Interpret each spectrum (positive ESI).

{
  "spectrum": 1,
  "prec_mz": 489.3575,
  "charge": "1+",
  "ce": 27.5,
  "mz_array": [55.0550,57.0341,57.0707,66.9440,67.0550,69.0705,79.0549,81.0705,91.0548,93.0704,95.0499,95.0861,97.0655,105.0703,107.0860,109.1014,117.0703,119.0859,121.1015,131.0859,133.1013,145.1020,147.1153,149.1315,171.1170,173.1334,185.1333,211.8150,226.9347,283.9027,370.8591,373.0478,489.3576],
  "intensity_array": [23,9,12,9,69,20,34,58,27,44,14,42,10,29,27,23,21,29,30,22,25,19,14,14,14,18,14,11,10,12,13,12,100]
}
Ion formula C30H49O5+; adduct and structure open.
Assigned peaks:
  489.3576: precursor
  185.1333: C14H17+
  173.1334: C13H17+
  171.1170: C13H15+
  145.1020: C11H13+
  133.1013: C10H13+
  131.0859: C10H11+
  121.1015: C9H13+
  119.0859: C9H11+
  117.0703: C9H9+
  109.1014: C8H13+
  107.0860: C8H11+
  105.0703: C8H9+
  97.0655: C6H9O+
  95.0861: C7H11+
  95.0499: C6H7O+
  93.0704: C7H9+
  91.0548: C7H7+
  81.0705: C6H9+
  79.0549: C6H7+
  69.0705: C5H9+
  67.0550: C5H7+
  57.0707: C4H9+
  57.0341: C3H5O+
  55.0550: C4H7+

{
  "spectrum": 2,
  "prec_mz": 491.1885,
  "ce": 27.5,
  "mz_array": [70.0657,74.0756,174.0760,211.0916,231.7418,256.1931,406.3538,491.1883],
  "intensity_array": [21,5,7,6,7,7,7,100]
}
No annotation.

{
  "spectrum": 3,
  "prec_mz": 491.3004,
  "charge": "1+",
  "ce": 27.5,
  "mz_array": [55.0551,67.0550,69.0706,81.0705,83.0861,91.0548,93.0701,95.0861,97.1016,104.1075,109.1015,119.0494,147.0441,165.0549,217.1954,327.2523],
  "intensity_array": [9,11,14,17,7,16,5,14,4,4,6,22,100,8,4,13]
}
Ion formula C28H43O7+; adduct and structure open.
Assigned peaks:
  327.2523: C19H35O4+
  217.1954: C16H25+
  165.0549: C9H9O3+
  147.0441: C9H7O2+
  119.0494: C8H7O+
  109.1015: C8H13+
  97.1016: C7H13+
  95.0861: C7H11+
  93.0701: C7H9+
  91.0548: C7H7+
  83.0861: C6H11+
  81.0705: C6H9+
  69.0706: C5H9+
  67.0550: C5H7+
  55.0551: C4H7+

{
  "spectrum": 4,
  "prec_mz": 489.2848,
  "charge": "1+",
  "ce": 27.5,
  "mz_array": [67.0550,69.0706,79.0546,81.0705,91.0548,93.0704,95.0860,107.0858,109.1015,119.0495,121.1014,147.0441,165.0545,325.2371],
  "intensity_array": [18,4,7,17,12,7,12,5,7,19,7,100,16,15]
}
Ion formula C28H41O7+; adduct and structure open.
Assigned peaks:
  325.2371: C19H33O4+
  165.0545: C9H9O3+
  147.0441: C9H7O2+
  121.1014: C9H13+
  119.0495: C8H7O+
  109.1015: C8H13+
  107.0858: C8H11+
  95.0860: C7H11+
  93.0704: C7H9+
  91.0548: C7H7+
  81.0705: C6H9+
  79.0546: C6H7+
  69.0706: C5H9+
  67.0550: C5H7+

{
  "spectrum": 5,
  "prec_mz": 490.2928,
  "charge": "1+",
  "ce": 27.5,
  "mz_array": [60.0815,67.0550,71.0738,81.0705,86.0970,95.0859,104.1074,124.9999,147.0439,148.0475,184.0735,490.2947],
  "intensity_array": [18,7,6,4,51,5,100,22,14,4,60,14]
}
Level 3: LPC 16:3 | C24H44NO7P | [M+H]+.
Assigned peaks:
  490.2947: precursor
  184.0735: C5H15NO4P+
  147.0439: C9H7O2+
  124.9999: C2H6O4P+
  104.1074: C5H14NO+
  95.0859: C7H11+
  86.0970: C5H12N+
  81.0705: C6H9+
  67.0550: C5H7+
  60.0815: C3H10N+

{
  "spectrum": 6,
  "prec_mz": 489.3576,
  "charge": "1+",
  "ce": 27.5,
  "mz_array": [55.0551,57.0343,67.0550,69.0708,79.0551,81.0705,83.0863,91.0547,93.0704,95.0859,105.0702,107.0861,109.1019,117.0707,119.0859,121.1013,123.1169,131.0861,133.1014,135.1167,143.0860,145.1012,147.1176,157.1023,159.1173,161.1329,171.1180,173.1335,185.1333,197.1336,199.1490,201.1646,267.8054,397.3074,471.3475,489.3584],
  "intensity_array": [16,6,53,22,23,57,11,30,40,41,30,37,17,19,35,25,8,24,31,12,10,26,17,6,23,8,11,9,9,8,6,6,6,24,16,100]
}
Ion formula C30H49O5+; adduct and structure open.
Assigned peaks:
  489.3584: precursor
  471.3475: C30H47O4+ (H2O lost)
  201.1646: C15H21+
  199.1490: C15H19+
  197.1336: C15H17+
  185.1333: C14H17+
  173.1335: C13H17+
  171.1180: C13H15+
  161.1329: C12H17+
  159.1173: C12H15+
  157.1023: C12H13+
  147.1176: C11H15+
  145.1012: C11H13+
  143.0860: C11H11+
  135.1167: C10H15+
  133.1014: C10H13+
  131.0861: C10H11+
  123.1169: C9H15+
  121.1013: C9H13+
  119.0859: C9H11+
  117.0707: C9H9+
  109.1019: C8H13+
  107.0861: C8H11+
  105.0702: C8H9+
  95.0859: C7H11+
  93.0704: C7H9+
  91.0547: C7H7+
  83.0863: C6H11+
  81.0705: C6H9+
  79.0551: C6H7+
  69.0708: C5H9+
  67.0550: C5H7+
  57.0343: C3H5O+
  55.0551: C4H7+

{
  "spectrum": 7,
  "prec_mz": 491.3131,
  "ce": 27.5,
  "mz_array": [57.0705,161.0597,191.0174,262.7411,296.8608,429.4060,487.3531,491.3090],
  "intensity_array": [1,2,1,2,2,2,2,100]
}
Unassigned.

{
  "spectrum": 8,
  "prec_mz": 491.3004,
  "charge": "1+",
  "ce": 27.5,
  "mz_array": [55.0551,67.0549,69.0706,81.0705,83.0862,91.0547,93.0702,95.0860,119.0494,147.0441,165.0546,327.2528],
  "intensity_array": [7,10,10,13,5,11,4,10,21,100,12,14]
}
Ion formula C28H43O7+; adduct and structure open.
Assigned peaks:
  327.2528: C19H35O4+
  165.0546: C9H9O3+
  147.0441: C9H7O2+
  119.0494: C8H7O+
  95.0860: C7H11+
  93.0702: C7H9+
  91.0547: C7H7+
  83.0862: C6H11+
  81.0705: C6H9+
  69.0706: C5H9+
  67.0549: C5H7+
  55.0551: C4H7+

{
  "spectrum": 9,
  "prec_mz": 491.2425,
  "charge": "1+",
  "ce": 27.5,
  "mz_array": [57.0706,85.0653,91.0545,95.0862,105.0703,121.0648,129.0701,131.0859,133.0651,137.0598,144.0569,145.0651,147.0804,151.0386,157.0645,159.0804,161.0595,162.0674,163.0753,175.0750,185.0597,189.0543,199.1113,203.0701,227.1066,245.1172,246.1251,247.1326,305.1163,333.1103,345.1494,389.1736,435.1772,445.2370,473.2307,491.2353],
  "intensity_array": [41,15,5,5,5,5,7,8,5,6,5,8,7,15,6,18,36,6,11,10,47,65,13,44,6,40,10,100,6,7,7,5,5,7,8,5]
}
Ion formula C30H35O6+; adduct and structure open.
Assigned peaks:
  445.2370: C29H33O4+ (CH2O2 lost)
  345.1494: C23H21O3+
  247.1326: C15H19O3+
  245.1172: C15H17O3+
  227.1066: C15H15O2+
  203.0701: C12H11O3+
  199.1113: C14H15O+
  189.0543: C11H9O3+
  185.0597: C12H9O2+
  175.0750: C11H11O2+
  163.0753: C10H11O2+
  161.0595: C10H9O2+
  159.0804: C11H11O+
  157.0645: C11H9O+
  151.0386: C8H7O3+
  147.0804: C10H11O+
  145.0651: C10H9O+
  137.0598: C8H9O2+
  133.0651: C9H9O+
  131.0859: C10H11+
  129.0701: C10H9+
  121.0648: C8H9O+
  105.0703: C8H9+
  95.0862: C7H11+
  91.0545: C7H7+
  85.0653: C5H9O+
  57.0706: C4H9+

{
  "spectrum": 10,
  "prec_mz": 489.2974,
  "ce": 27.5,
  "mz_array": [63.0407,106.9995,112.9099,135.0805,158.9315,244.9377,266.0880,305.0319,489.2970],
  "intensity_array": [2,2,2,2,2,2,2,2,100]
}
No annotation.

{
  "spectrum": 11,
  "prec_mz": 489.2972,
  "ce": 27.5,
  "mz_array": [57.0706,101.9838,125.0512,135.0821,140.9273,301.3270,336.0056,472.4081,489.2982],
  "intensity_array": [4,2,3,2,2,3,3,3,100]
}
No annotation.

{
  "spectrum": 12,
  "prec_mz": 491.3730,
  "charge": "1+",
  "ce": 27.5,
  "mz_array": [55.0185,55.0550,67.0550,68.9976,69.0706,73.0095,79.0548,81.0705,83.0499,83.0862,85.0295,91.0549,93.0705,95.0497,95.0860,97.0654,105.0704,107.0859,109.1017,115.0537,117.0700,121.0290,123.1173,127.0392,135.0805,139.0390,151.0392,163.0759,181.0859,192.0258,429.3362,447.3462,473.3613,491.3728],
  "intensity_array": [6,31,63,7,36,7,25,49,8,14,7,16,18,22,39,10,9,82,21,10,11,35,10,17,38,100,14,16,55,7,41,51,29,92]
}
Ion formula C30H51O5+; adduct and structure open.
Assigned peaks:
  491.3728: precursor
  447.3462: C28H47O4+ (C2H4O lost)
  429.3362: C28H45O3+ (C2H6O2 lost)
  181.0859: C10H13O3+
  163.0759: C10H11O2+
  151.0392: C8H7O3+
  139.0390: C7H7O3+
  135.0805: C9H11O+
  127.0392: C6H7O3+
  123.1173: C9H15+
  121.0290: C7H5O2+
  117.0700: C9H9+
  115.0537: C9H7+
  109.1017: C8H13+
  107.0859: C8H11+
  105.0704: C8H9+
  97.0654: C6H9O+
  95.0860: C7H11+
  95.0497: C6H7O+
  93.0705: C7H9+
  91.0549: C7H7+
  85.0295: C4H5O2+
  83.0862: C6H11+
  83.0499: C5H7O+
  81.0705: C6H9+
  79.0548: C6H7+
  69.0706: C5H9+
  68.9976: C3HO2+
  67.0550: C5H7+
  55.0550: C4H7+
  55.0185: C3H3O+

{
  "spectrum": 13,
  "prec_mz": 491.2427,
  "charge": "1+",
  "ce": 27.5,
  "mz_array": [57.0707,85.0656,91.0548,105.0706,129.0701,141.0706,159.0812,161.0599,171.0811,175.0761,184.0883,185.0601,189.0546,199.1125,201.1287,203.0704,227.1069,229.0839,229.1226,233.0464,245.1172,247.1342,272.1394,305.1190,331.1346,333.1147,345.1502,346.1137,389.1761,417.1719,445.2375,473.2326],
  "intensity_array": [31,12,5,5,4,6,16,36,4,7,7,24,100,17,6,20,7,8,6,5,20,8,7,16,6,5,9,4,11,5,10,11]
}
Ion formula C30H35O6+; adduct and structure open.
Assigned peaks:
  473.2326: C30H33O5+ (H2O lost)
  445.2375: C29H33O4+ (CH2O2 lost)
  389.1761: C25H25O4+
  245.1172: C15H17O3+
  229.1226: C15H17O2+
  227.1069: C15H15O2+
  203.0704: C12H11O3+
  199.1125: C14H15O+
  189.0546: C11H9O3+
  185.0601: C12H9O2+
  175.0761: C11H11O2+
  171.0811: C12H11O+
  161.0599: C10H9O2+
  159.0812: C11H11O+
  141.0706: C11H9+
  129.0701: C10H9+
  105.0706: C8H9+
  91.0548: C7H7+
  85.0656: C5H9O+
  57.0707: C4H9+

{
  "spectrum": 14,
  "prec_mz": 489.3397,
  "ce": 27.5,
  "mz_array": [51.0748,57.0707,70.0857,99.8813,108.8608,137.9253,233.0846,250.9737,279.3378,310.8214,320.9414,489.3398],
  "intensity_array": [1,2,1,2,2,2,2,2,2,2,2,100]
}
No annotation.

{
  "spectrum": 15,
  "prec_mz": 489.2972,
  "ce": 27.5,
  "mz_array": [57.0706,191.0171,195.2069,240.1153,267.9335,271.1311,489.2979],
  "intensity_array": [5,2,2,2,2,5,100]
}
Not annotated.

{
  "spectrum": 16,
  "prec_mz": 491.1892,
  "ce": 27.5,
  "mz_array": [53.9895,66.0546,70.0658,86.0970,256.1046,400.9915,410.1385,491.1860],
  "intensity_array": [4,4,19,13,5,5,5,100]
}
Not annotated.

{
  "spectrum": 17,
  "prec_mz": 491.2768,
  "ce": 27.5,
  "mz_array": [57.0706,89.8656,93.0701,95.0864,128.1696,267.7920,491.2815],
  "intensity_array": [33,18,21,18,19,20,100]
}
No annotation.

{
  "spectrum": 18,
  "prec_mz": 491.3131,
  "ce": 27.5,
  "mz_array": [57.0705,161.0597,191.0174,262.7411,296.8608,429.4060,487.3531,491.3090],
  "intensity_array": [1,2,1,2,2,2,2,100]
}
Unassigned.

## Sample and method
Source given for the study: Ginkgo biloba
Mass spectrometer: Q Exactive
Dataset: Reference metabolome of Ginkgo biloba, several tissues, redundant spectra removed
